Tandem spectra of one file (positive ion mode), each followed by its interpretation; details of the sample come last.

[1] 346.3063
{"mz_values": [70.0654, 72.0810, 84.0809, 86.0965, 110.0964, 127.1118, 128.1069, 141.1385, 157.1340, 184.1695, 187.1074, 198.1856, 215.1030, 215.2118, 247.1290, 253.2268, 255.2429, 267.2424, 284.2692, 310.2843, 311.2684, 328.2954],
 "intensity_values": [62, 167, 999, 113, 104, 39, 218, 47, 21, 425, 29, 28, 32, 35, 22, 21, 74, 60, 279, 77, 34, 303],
 "annotation": ["C4H8N+", "C4H10N+", "C5H10N+", "C5H12N+", "C7H12N+", "", "C7H14NO+", "C8H17N2+", "", "C11H22NO+", "", "", "", "", "", "", "C15H31N2O+ loss of C3H9NO2", "C16H31N2O+ loss of C2H9NO2", "C16H34N3O+ loss of C2H6O2", "C18H36N3O+ loss of 2 H2O", "", "C18H38N3O2+ loss of H2O"]}
Annotation: C18H40N3O3+; most likely C18H39N3O3 as [M+H]+. No structure assigned. Eluted at 7.8 min.

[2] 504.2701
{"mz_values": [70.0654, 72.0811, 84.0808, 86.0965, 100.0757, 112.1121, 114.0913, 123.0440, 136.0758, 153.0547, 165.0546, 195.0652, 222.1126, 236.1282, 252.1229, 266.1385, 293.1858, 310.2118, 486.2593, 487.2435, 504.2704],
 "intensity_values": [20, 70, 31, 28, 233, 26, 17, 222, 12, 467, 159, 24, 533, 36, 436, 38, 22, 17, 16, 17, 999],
 "annotation": ["", "C4H10N+", "C5H10N+", "C5H12N+", "C5H10NO+", "C7H14N+", "", "C7H7O2+", "", "C8H9O3+", "C9H9O3+", "C10H11O4+", "C12H16NO3+", "C13H18NO3+", "C13H18NO4+", "C14H20NO4+", "C16H25N2O3+", "", "", "", "precursor"]}
Annotation: C26H38N3O7+; most likely C26H37N3O7 as [M+H]+. No structure assigned. Class: Phenols. Eluted at 7.8 min.
Ranked candidates for C26H37N3O7 [M+H]+: COc1cc(CCC(=O)NCCCCNCCCNC(=O)CCc2ccc(O)c(O)c2)cc(O)c1O (in silico) (0.07); COc1c(O)ccc(CCC(=O)NCCCCNCCCNC(=O)CCc2ccc(O)c(O)c2)c1O (in silico) (0.03); COc1cc(O)c(CCC(=O)NCCCCNCCCNC(=O)CCc2ccc(O)c(O)c2)cc1O (in silico) (0.03); none of these (0.87)

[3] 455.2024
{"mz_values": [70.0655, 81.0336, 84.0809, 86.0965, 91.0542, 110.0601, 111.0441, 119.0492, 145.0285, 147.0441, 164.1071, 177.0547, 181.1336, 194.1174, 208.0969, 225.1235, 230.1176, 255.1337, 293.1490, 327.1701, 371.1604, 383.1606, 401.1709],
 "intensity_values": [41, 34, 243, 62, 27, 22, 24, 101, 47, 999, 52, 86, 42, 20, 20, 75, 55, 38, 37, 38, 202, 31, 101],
 "annotation": ["C4H8N+", "", "C5H10N+", "C5H12N+", "", "", "", "C8H7O+", "C9H5O2+", "C9H7O2+", "C10H14NO+", "C10H9O3+", "C10H17N2O+", "", "", "C11H17N2O3+", "C14H16NO2+", "", "", "", "C20H23N2O5+ loss of CH8O4", "", "C21H25N2O6+ loss of 3 H2O"]}
Annotation: C21H31N2O9+; most likely C21H30N2O9 as [M+H]+. No structure assigned. Eluted at 7.8 min.

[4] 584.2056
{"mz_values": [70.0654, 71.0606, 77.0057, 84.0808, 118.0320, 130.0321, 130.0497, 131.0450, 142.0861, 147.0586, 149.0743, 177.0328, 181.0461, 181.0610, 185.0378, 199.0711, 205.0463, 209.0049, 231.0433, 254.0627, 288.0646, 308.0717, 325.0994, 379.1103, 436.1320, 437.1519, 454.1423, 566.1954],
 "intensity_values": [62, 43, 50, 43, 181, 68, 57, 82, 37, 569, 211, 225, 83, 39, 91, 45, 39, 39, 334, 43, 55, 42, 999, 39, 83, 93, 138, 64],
 "annotation": ["C4H8N+", "C3H7N2+", "C2H5OS+", "C5H10N+", "C4H8NOS+", "C5H8NOS+", "C5H8NO3+", "C4H7N2O3+", "", "C5H11N2OS+", "C5H13N2OS+", "", "", "", "", "C8H11N2O4+", "", "", "", "", "", "", "", "", "", "", "C15H28N5O7S2+", "C21H36N5O9S2+ loss of H2O"]}
Annotation: C21H38N5O10S2+; most likely C21H37N5O10S2 as [M+H]+. No structure assigned. Class: Carboxylic acids and derivatives. Eluted at 7.9 min.
Ranked candidates for C21H37N5O10S2 [M+H]+: CC(C)(CO)C(O)C(=O)NCCC(=O)NCCSSCC(NC(=O)CCC(N)C(=O)O)C(=O)NCC(=O)O (in silico) (0.20); none of these (0.80)

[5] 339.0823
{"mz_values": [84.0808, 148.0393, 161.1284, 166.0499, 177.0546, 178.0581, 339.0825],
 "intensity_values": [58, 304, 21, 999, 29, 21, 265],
 "annotation": ["C5H10N+", "C8H6NO2+", "", "C8H8NO3+", "", "", "precursor"]}
Annotation: C14H15N2O8+ fits the precursor and fragments; [M+H]+ of C14H14N2O8. Structure not assigned. Eluted at 7.9 min.

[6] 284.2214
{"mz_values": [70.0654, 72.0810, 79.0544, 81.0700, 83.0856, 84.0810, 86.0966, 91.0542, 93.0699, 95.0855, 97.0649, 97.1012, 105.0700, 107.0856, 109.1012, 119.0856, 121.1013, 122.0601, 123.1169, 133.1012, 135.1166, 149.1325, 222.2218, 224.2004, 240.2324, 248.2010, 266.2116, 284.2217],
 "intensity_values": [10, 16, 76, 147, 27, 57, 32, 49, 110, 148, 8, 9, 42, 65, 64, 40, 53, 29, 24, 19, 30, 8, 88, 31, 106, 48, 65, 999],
 "annotation": ["C4H8N+", "C4H10N+", "C6H7+", "C6H9+", "C6H11+", "C5H10N+", "C5H12N+", "C7H7+", "C7H9+", "C7H11+", "C6H9O+", "C7H13+", "C8H9+", "C8H11+", "C8H13+", "C9H11+", "C9H13+", "C7H8NO+", "C9H15+", "C10H13+", "C10H15+", "C11H17+", "C15H28N+ loss of CH2O3", "C14H26NO+ loss of C2H4O2", "C15H30NO+ loss of CO2", "C16H26NO+ loss of 2 H2O", "C16H28NO2+ loss of H2O", "precursor"]}
Annotation: The ion is C16H30NO3+. Eluted at 7.9 min.

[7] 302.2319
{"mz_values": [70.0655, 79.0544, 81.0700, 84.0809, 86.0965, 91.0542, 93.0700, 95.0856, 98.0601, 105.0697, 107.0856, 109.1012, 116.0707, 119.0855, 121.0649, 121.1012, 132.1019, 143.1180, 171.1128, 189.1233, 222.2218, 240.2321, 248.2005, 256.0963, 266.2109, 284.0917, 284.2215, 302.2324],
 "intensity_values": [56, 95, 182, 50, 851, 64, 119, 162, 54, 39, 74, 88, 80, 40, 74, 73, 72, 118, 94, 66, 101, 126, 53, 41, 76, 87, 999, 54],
 "annotation": ["C4H8N+", "C6H7+", "C6H9+", "C5H10N+", "C5H12N+", "C7H7+", "C7H9+", "C7H11+", "C5H8NO+", "", "C8H11+", "C8H13+", "C5H10NO2+", "C9H11+", "C8H9O+", "C9H13+", "C6H14NO2+", "", "", "", "C15H28N+ loss of CH4O4", "C15H30NO+ loss of CH2O3", "C16H26NO+ loss of 3 H2O", "", "C16H28NO2+ loss of 2 H2O", "", "C16H30NO3+ loss of H2O", "precursor"]}
Annotation: C16H32NO4+; most likely C16H31NO4 as [M+H]+. No structure assigned. Eluted at 8.0 min.
Ranked candidates for C16H31NO4 [M+H]+: CC1NC(CCCCCCCC(O)CC(=O)O)CCC1O (in silico) (0.18); none of these (0.82)

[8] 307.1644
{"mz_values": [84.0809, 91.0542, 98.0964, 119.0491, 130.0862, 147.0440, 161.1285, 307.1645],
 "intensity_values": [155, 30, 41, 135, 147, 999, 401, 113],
 "annotation": ["C5H10N+", "", "C6H12N+", "C8H7O+", "C6H12NO2+", "C9H7O2+", "C7H17N2O2+", "precursor"]}
Annotation: C16H23N2O4+; most likely C16H22N2O4 as [M+H]+. No structure assigned. Eluted at 8.0 min.

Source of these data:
Source: Solanum lycopersicum
Instrument: Q Exactive
Run details: method: Scherzo column, positive ESI, Q Exactive; extract: methanol-water (1:1); material: Leaves
Dataset: Tomato Endophyte Positive Mode
Repository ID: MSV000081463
